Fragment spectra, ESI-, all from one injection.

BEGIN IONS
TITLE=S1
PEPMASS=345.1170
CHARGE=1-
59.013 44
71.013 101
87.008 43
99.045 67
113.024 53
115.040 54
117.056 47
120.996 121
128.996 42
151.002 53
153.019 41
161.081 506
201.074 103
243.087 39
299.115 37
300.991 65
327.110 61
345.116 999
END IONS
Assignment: The ion is C13H22NaO9-. This ion alone may not settle the call. Confidence 0.98. Observed at 317 s. CE 40.
Peaks:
345.116 precursor
201.074 C7H14NaO5- loss of C6H8O4
161.081 C7H13O4- loss of C6H9NaO5
117.056 C5H9O3-
115.040 C5H7O3-
113.024 C5H5O3-
99.045 C5H7O2-
87.008 C3H3O3-
71.013 C3H3O2-
59.013 C2H3O2-

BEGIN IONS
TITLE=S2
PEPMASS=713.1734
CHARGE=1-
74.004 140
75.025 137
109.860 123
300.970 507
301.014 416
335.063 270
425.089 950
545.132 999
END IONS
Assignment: No confident match or formula. Observed at 319 s. CE 40.

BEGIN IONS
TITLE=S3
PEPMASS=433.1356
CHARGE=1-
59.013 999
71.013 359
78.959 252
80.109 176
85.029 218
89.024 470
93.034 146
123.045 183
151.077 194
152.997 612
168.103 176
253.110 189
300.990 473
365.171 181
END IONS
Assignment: The ion is C18H25O12-. Confidence 0.94. Observed at 319 s. CE 40.
Peaks:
123.045 C7H7O2-
93.034 C6H5O-
89.024 C3H5O3-
85.029 C4H5O2-
71.013 C3H3O2-
59.013 C2H3O2-

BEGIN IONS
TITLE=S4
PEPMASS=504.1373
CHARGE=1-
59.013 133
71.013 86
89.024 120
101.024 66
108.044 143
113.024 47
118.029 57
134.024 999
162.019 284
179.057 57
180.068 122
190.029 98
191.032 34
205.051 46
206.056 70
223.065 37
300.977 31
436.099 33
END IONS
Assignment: [M-H]- of C20H27NO14: DIBOA + O-Hex-Hex, O=C1C(OC2OC(CO)C(OC3OC(CO)C(O)C(O)C3O)C(O)C2O)Oc2ccccc2N1O, or an isomer much like it. Confidence 0.94. Observed at 321 s. CE 40.
Possible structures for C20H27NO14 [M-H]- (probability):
0.13 DIBOA + O-Hex-Hex, O=C1C(OC2OC(CO)C(OC3OC(CO)C(O)C(O)C3O)C(O)C2O)Oc2ccccc2N1O
0.06 O=C1C(OC2OC(CO)C(O)C(OC3OC(CO)C(O)C(O)C3O)C2O)Oc2ccccc2N1O (in silico)
0.81 something else
Peaks:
134.024 C7H4NO2-
118.029 C7H4NO-
113.024 C5H5O3-
108.044 C6H6NO-
101.024 C4H5O3-
89.024 C3H5O3-
71.013 C3H3O2-
59.013 C2H3O2-

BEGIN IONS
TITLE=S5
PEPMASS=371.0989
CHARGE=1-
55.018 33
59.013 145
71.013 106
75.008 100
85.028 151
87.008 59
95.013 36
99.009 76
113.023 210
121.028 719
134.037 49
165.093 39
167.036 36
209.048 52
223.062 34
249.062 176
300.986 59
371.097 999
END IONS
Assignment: The ion is C16H19O10-. Likely class: Organooxygen compounds. Confidence 1.00. Observed at 321 s. CE 40.
Peaks:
371.097 precursor
121.028 C7H5O2-
113.023 C5H5O3-
99.009 C4H3O3-
95.013 C5H3O2-
87.008 C3H3O3-
85.028 C4H5O2-
75.008 C2H3O3-
71.013 C3H3O2-
59.013 C2H3O2-
55.018 C3H3O-

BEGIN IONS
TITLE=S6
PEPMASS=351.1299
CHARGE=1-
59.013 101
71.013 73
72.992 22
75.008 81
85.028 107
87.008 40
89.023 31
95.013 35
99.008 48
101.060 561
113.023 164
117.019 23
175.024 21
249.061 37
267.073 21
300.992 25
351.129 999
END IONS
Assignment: Ion C14H23O10-, likely [M-H]- of C14H24O10; structure open. Confidence 0.99. Observed at 324 s. CE 40.
Peaks:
351.129 precursor
117.019 C4H5O4-
113.023 C5H5O3-
101.060 C5H9O2-
99.008 C4H3O3-
95.013 C5H3O2-
89.023 C3H5O3-
87.008 C3H3O3-
85.028 C4H5O2-
75.008 C2H3O3-
72.992 C2HO3-
71.013 C3H3O2-
59.013 C2H3O2-

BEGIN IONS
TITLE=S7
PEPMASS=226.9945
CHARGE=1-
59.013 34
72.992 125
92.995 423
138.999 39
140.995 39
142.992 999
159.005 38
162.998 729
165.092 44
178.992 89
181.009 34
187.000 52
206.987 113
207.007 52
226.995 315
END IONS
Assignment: The ion is C5H2F7O2-. Confidence 0.97. Observed at 325 s. CE 40.
Peaks:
226.995 precursor
206.987 C5HF6O2- loss of HF
178.992 C4HF6O- loss of CHFO
162.998 C4HF6- loss of CHFO2
142.992 C4F5- loss of CH2F2O2
92.995 C3F3- loss of C2H2F4O2

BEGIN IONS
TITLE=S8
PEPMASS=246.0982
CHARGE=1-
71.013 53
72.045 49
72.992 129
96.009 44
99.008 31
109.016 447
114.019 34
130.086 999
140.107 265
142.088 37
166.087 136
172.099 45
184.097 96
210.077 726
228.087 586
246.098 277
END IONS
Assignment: The ion is C10H16NO6-. Likely class: Carboxylic acids and derivatives. Confidence 1.00. Observed at 325 s. CE 40.
Peaks:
246.098 precursor
184.097 C9H14NO3- loss of CH2O3
166.087 C9H12NO2- loss of CH4O4
140.107 C8H14NO- loss of C2H2O5
130.086 C6H12NO2- loss of C4H4O4
109.016 C5H3NO2-•
96.009 C4H2NO2- loss of C6H14O4
72.992 C2HO3- loss of C8H15NO3
72.045 C3H6NO- loss of C7H10O5
71.013 C3H3O2- loss of C7H13NO4

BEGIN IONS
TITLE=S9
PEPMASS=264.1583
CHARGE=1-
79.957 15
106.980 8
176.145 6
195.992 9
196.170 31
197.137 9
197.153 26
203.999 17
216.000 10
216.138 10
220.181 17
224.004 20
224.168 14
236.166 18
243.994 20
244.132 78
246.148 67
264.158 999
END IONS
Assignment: Not annotated. Observed at 379 s. CE 40.

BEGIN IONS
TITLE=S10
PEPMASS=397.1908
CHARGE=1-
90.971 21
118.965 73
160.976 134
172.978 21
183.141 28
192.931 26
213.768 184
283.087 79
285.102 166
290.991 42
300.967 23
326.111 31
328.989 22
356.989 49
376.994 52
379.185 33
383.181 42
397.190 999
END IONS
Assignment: Unknown. Observed at 432 s. CE 40.

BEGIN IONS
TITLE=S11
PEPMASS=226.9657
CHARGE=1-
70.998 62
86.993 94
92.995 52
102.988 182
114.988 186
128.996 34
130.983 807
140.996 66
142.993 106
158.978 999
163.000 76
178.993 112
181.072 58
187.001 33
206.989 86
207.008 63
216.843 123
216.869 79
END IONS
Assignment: No confident match or formula. Observed at 458 s. CE 40.

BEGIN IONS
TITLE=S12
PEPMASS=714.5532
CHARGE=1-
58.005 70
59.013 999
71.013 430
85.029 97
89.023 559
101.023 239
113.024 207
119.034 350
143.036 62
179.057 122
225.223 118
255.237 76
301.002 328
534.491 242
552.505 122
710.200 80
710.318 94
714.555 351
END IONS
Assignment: Ion C40H76NO9-, likely [M-H]- of C40H77NO9; structure open. Confidence 0.92. Observed at 473 s. CE 40.
Peaks:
714.555 precursor
179.057 C9H9NO3-•
119.034 C4H7O4-
113.024 C5H5O3-
101.023 C4H5O3-
89.023 C3H5O3-
85.029 C4H5O2-
71.013 C3H3O2-
59.013 C2H3O2-

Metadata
Species: Triticum aestivum
Mass spectrometer: Thermo Q Exactive HF-X Orbitrap
Material: grain
Extract: 80% methanol
Strain: Zhoumai 22
Method: negative polarity, C18
Sample metadata: cultivar: ZM22; chromatography: Reversed phase; Thermo Hypersil GOLD C18 (100 x 2.1mm, 1.9um)
Dataset: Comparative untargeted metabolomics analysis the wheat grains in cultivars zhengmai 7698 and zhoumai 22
